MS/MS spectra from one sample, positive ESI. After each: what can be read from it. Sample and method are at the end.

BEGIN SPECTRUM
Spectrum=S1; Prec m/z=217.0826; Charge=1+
217.084 <12>(precursor) 200.104 <7> 190.123 <5> 190.091 <5> 189.087 <78>(C7H13N2O4+ loss of CO) 188.107 <7> 187.108 <5> 176.107 <4> 175.119 <5> 175.107 <4>
171.077 <9>(C7H11N2O3+ loss of CH2O2) 158.093 <3> 158.081 <20>(C7H12NO3+ loss of CHNO2) 157.097 <10> 148.076 <5> 145.097 <4> 143.082 <32>(C6H11N2O2+ loss of C2H2O3) 141.001 <3> 116.071 <12>(C5H10NO2+) 115.087 <9>(C5H11N2O+)
114.055 <4> 112.076 <29>(C6H10NO+) 102.056 <100>(C4H8NO2+) 85.029 <4>(C4H5O2+) 84.056 <4> 74.932 <7> 70.066 <33>(C4H8N+) 58.066 <7>(C3H8N+)
END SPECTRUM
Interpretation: C8H13N2O5+; most likely C8H12N2O5 as [M+H]+. No structure assigned. Class: Carboxylic acids and derivatives. Elutes at 1.6 min.
Possible structures (probability): 0.06 Ethylenediaminetriacetic acid, O=C(O)CNCCN(CC(=O)O)CC(=O)O as [M+H-H2O]+; 0.04 2-[4-(carboxymethyl)-3-oxopiperazin-1-yl]acetic acid, O=C(O)CN1CCN(CC(=O)O)C(=O)C1 as [M+H]+; 0.90 none of these

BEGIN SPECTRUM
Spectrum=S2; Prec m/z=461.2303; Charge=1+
461.230 <29>(precursor) 433.223 <5> 432.207 <2> 418.211 <2> 235.098 <2>(C14H11N4+) 228.143 <1> 227.140 <11>(C11H19N2O3+) 209.129 <2> 208.095 <18> 207.092 <100>(C14H11N2+)
206.084 <3> 192.082 <2>(C14H10N+) 191.072 <1>(C11H11O3+) 190.066 <2>(C14H8N+) 180.081 <4>(C13H10N+) 178.078 <1> 172.153 <1> 171.150 <14> 147.047 <1> 117.055 <1>
100.076 <2> 89.060 <2> 88.113 <1> 84.082 <3> 82.066 <1> 59.061 <2> 58.066 <2>
END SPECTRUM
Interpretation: Level 3: related to the [M+H]+ ion of Pratosartan, CCCc1nc2c(n1Cc1ccc(-c3ccccc3-c3nn[nH]n3)cc1)C(=O)CCCC2, with +H2O2 (+34.0055 Da). Likely C25H28N6O3, observed as [M+H]+. The formula is firmer than the structure. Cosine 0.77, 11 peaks. Elutes at 1.6 min.

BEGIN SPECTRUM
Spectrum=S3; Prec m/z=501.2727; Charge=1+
456.240 <3> 443.218 <5>(C25H27N6O2+ loss of C2H6N2) 431.264 <5> 430.259 <26>(C24H30N8+•) 429.240 <42>(C25H29N6O+ loss of C2H4N2O) 386.221 <4> 262.098 <6> 237.122 <8> 236.119 <82>(C15H14N3+) 235.098 <13>(C14H11N4+)
219.092 <13>(C15H11N2+) 210.091 <6> 209.108 <3> 208.096 <10> 207.092 <100>(C14H11N2+) 206.084 <5> 195.150 <15>(C11H19N2O+) 194.097 <4> 192.081 <4>(C14H10N+) 191.073 <5>
190.066 <5>(C14H8N+) 180.081 <7>(C13H10N+) 102.129 <4> 88.113 <9>(C5H14N+) 84.081 <3> 71.086 <2> 59.061 <39>(C2H7N2+) 57.071 <1>
END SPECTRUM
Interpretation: C27H33N8O2+; most likely C27H32N8O2 as [M+H]+. No structure assigned. Elutes at 1.9 min.

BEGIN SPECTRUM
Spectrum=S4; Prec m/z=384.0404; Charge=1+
384.040 <48>(precursor) 367.234 <9> 367.031 <3> 366.030 <12>(C17H14Cl2NO4+ loss of H2O) 337.998 <10>(C15H10Cl2NO4+ loss of C2H6O) 320.991 <12> 319.988 <100>(C15H8Cl2NO3+ loss of C2H8O2) 319.949 <1> 292.997 <4> 291.993 <37>(C14H8Cl2NO2+ loss of C3H8O3)
263.998 <7>(C13H8Cl2NO+) 133.086 <7> 133.065 <4> 129.091 <3> 103.076 <15>(C5H11O2+) 102.128 <11> 89.060 <13> 88.113 <17> 87.045 <8>(C4H7O2+) 86.909 <1>
86.097 <1> 85.066 <5>(C5H9O+) 85.029 <3> 84.912 <3> 81.070 <2> 74.097 <1> 73.066 <1> 59.061 <33>
END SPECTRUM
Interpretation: C17H16Cl2NO5+; most likely C17H15Cl2NO5 as [M+H]+. No structure assigned. Elutes at 1.8 min.
Possible structures for C17H15Cl2NO5 [M+H]+ (probability): 0.15 CCOC(=O)c1c(CO)nc(C)c(C(=O)O)c1-c1cccc(Cl)c1Cl; 0.14 CCOC(=O)c1c(C)nc(CO)c(C(=O)O)c1-c1cccc(Cl)c1Cl; 0.71 none of these

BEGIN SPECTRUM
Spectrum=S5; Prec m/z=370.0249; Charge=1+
370.025 <47>(precursor) 353.017 <2> 352.015 <17>(C16H12Cl2NO4+ loss of H2O) 320.991 <12> 319.988 <100>(C15H8Cl2NO3+ loss of CH6O2) 292.997 <5> 291.993 <44>(C14H8Cl2NO2+ loss of C2H6O3) 263.998 <9>(C13H8Cl2NO+) 256.016 <2> 247.081 <3>
229.071 <9> 188.064 <2> 187.061 <11>(C8H11O5+) 133.086 <3> 128.042 <3> 127.039 <13>(C6H7O3+) 109.029 <16>(C6H5O2+) 102.128 <2> 99.044 <3> 97.029 <8>(C5H5O2+)
89.060 <3> 88.113 <4> 87.044 <2> 85.029 <4>(C4H5O2+) 81.034 <13>(C5H5O+) 80.948 <3> 69.034 <6>(C4H5O+) 59.061 <4>
END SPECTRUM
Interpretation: C16H14Cl2NO5+; most likely C16H13Cl2NO5 as [M+H]+. No structure assigned. Elutes at 1.6 min.
Possible structures for C16H13Cl2NO5 [M+H]+ (probability): 0.38 COC(=O)c1c(C)nc(CO)c(C(=O)O)c1-c1cccc(Cl)c1Cl; 0.09 COC(=O)c1c(CO)nc(C)c(C(=O)O)c1-c1cccc(Cl)c1Cl (in silico); 0.53 none of these

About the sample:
Sample origin: Homo sapiens
Mass spectrometer: Q-Exactive
Preparation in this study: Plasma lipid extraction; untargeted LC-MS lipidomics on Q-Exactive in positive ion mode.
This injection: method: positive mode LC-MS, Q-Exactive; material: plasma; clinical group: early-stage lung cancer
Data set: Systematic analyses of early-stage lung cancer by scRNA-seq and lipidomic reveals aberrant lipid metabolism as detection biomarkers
